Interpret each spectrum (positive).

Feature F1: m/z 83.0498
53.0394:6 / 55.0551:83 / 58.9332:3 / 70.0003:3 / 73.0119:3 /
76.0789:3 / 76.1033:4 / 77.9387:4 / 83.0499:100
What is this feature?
The ion is C5H7O+. Possibly formed in the source. tR 12.0 min.
Peak formulas, by exact mass: 53.0394 C4H5+; 55.0551 C4H7+; 83.0499 C5H7O+ (precursor)

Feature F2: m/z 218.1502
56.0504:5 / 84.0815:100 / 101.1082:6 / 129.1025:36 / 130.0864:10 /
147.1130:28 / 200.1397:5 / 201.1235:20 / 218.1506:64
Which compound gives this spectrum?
The ion is C9H20N3O3+. Likely class: Carboxylic acids and derivatives. tR 12.6 min.
Peak formulas, by exact mass: 56.0504 C3H6N+; 84.0815 C5H10N+; 101.1082 C5H13N2+; 129.1025 C6H13N2O+; 130.0864 C6H12NO2+; 147.1130 C6H15N2O2+; 200.1397 C9H18N3O2+; 201.1235 C9H17N2O3+; 218.1506 C9H20N3O3+ (precursor)

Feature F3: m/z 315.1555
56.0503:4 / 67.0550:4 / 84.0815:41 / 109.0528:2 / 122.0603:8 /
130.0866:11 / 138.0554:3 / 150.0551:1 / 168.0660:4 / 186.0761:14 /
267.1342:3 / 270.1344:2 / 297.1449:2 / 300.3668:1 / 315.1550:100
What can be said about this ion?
The ion is C14H23N2O6+. Likely class: Carboxylic acids and derivatives. tR 12.6 min.
Peak formulas, by exact mass: 56.0503 C3H6N+; 67.0550 C5H7+; 84.0815 C5H10N+; 122.0603 C7H8NO+; 130.0866 C6H12NO2+; 138.0554 C7H8NO2+; 168.0660 C8H10NO3+; 186.0761 C8H12NO4+; 267.1342 C13H19N2O4+; 270.1344 C13H20NO5+; 297.1449 C14H21N2O5+; 315.1550 C14H23N2O6+ (precursor)

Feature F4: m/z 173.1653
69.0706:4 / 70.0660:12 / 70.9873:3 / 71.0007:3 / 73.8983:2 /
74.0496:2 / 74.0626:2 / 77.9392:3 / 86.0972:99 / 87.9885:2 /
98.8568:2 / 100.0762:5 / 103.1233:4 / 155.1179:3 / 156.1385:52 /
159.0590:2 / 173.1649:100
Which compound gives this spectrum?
Likely formula C9H20N2O ([M+H]+, ion C9H21N2O+). Likely class: Carboximidic acids and derivatives. tR 12.8 min.
Candidates for C9H20N2O [M+H]+, with the chance of each: 0.11 N-(5-aminopentyl)butanamide, CCCC(=O)NCCCCCN (in silico); 0.05 N-(5-aminopentyl)-2-methylpropanamide, CC(C)C(=O)NCCCCCN; 0.84 not listed
Peak formulas, by exact mass: 70.0660 C4H8N+; 86.0972 C5H12N+; 100.0762 C5H10NO+; 156.1385 C9H18NO+; 173.1649 C9H21N2O+ (precursor)

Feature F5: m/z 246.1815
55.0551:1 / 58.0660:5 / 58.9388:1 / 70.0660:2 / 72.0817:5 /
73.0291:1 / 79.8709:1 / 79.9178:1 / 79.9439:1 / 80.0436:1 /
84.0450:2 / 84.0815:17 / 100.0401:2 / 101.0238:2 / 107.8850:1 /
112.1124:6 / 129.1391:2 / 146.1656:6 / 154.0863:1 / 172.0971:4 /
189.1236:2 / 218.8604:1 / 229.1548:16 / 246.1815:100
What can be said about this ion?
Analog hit: N8-Acetylspermidine | CC(=O)NCCCCNCCCN | [M+H]+ | delta +58.0055 | +C2H2O2. 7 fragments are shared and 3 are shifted. Formula C11H23N3O3, [M+H]+. Treat the relationship as a lead only. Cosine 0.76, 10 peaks. tR 13.6 min.
Peak formulas, by exact mass: 55.0551 C4H7+; 58.0660 C3H8N+; 70.0660 C4H8N+; 72.0817 C4H10N+; 84.0815 C5H10N+; 112.1124 C7H14N+; 129.1391 C7H17N2+; 172.0971 C8H14NO3+; 189.1236 C8H17N2O3+; 229.1548 C11H21N2O3+; 246.1815 C11H24N3O3+ (precursor)

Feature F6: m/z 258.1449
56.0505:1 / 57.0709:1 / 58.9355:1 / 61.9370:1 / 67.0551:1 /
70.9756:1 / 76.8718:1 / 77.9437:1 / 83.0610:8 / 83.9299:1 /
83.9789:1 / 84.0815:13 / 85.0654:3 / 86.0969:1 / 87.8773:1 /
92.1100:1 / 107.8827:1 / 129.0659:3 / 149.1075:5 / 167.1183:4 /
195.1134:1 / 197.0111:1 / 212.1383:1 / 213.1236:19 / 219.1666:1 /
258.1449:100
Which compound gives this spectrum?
Best ion formula, uncertain: C11H20N3O4+. Likely class: Carboxylic acids and derivatives. tR 13.7 min.
Candidates for C11H21N3O5 [M+H-H2O]+, with the chance of each: 0.15 NC(CCCCNC(=O)CCC(N)C(=O)O)C(=O)O; 0.85 not listed
Peak formulas, by exact mass: 56.0505 C3H6N+; 67.0551 C5H7+; 83.0610 C4H7N2+; 84.0815 C5H10N+; 85.0654 C5H9O+; 86.0969 C5H12N+; 129.0659 C5H9N2O2+; 149.1075 C9H13N2+; 167.1183 C9H15N2O+; 195.1134 C10H15N2O2+; 212.1383 C10H18N3O2+; 213.1236 C10H17N2O3+; 258.1449 C11H20N3O4+ (precursor)

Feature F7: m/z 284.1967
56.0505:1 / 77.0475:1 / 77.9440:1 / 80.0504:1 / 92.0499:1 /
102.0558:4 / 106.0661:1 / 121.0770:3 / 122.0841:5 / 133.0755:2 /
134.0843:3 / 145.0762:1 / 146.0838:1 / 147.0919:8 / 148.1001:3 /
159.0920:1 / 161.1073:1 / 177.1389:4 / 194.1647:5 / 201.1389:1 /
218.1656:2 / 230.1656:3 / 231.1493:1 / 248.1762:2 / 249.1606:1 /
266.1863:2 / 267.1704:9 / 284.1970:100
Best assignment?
Best ion formula, uncertain: C14H26N3O3+. tR 14.1 min.
Peak formulas, by exact mass: 56.0505 C3H6N+; 80.0504 C5H6N+; 92.0499 C6H6N+; 102.0558 C4H8NO2+; 106.0661 C7H8N+; 121.0770 C7H9N2+; 122.0841 C7H10N2+•; 133.0755 C8H9N2+; 134.0843 C8H10N2+•; 145.0762 C9H9N2+; 147.0919 C9H11N2+; 148.1001 C9H12N2+•; 177.1389 C11H17N2+; 194.1647 C11H20N3+; 201.1389 C13H17N2+; 218.1656 C13H20N3+; 230.1656 C14H20N3+; 231.1493 C14H19N2O+; 248.1762 C14H22N3O+; 249.1606 C14H21N2O2+; 266.1863 C14H24N3O2+; 267.1704 C14H23N2O3+; 284.1970 C14H26N3O3+ (precursor)

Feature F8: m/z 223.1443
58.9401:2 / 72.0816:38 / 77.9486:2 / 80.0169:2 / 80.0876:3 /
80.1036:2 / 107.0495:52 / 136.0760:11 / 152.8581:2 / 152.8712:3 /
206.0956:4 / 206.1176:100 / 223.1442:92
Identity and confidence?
The ion is C12H19N2O2+. Likely class: Benzene and substituted derivatives. tR 14.3 min.
Peak formulas, by exact mass: 72.0816 C4H10N+; 107.0495 C7H7O+; 136.0760 C8H10NO+; 206.1176 C12H16NO2+; 223.1442 C12H19N2O2+ (precursor)

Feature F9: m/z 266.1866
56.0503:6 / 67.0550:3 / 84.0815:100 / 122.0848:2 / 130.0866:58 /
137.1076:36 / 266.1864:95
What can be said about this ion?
The ion is C14H24N3O2+. Likely class: Carboxylic acids and derivatives. tR 14.5 min.
Peak formulas, by exact mass: 56.0503 C3H6N+; 84.0815 C5H10N+; 130.0866 C6H12NO2+; 137.1076 C8H13N2+; 266.1864 C14H24N3O2+ (precursor)

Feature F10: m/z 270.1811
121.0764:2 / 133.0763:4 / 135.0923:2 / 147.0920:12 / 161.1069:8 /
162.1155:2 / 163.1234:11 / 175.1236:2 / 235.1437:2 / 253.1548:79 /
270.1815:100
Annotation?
Best formula C13H23N3O3 as [M+H]+; not identified further. tR 14.6 min.
Peak formulas, by exact mass: 133.0763 C8H9N2+; 147.0920 C9H11N2+; 161.1069 C10H13N2+; 163.1234 C10H15N2+; 253.1548 C13H21N2O3+; 270.1815 C13H24N3O3+ (precursor)

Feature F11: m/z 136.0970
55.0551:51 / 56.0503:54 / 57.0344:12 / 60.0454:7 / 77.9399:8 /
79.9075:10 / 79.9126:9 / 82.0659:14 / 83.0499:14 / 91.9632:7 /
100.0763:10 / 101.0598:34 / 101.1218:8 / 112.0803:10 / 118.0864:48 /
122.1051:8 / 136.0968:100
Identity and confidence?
Likely formula C5H13NO3 ([M+H]+, ion C5H14NO3+). tR 15.6 min.
Candidates for C5H13NO3 [M+H]+, with the chance of each: 0.06 4-aminopentane-1,2,3-triol, CC(N)C(O)C(O)CO; 0.04 1-aminopentane-2,3,4-triol, CC(O)C(O)C(O)CN; 0.04 3-aminopentane-1,2,4-triol, CC(O)C(N)C(O)CO; 0.04 2-aminopentane-1,3,4-triol, CC(O)C(O)C(N)CO; 0.82 not listed
Peak formulas, by exact mass: 55.0551 C4H7+; 56.0503 C3H6N+; 57.0344 C3H5O+; 60.0454 C2H6NO+; 82.0659 C5H8N+; 83.0499 C5H7O+; 100.0763 C5H10NO+; 101.0598 C5H9O2+; 118.0864 C5H12NO2+; 136.0968 C5H14NO3+ (precursor)

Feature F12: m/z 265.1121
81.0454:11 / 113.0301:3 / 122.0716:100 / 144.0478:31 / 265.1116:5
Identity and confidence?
The ion is C12H17N4OS+. Likely class: Diazines. tR 16.0 min.
Peak formulas, by exact mass: 81.0454 C4H5N2+; 122.0716 C6H8N3+; 144.0478 C6H10NOS+; 265.1116 C12H17N4OS+ (precursor)

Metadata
Species: Homo sapiens
Mass spectrometer: Thermo Q Exactive HF hybrid Orbitrap
Clinical group: not peanut allergic (tolerant)
Material: feces
Sample: chromatography: HILIC; SeQuant ZIC-pHILIC (150 x 2.1 mm,5um); allergic infant: Tolerant 8 yrs
Study: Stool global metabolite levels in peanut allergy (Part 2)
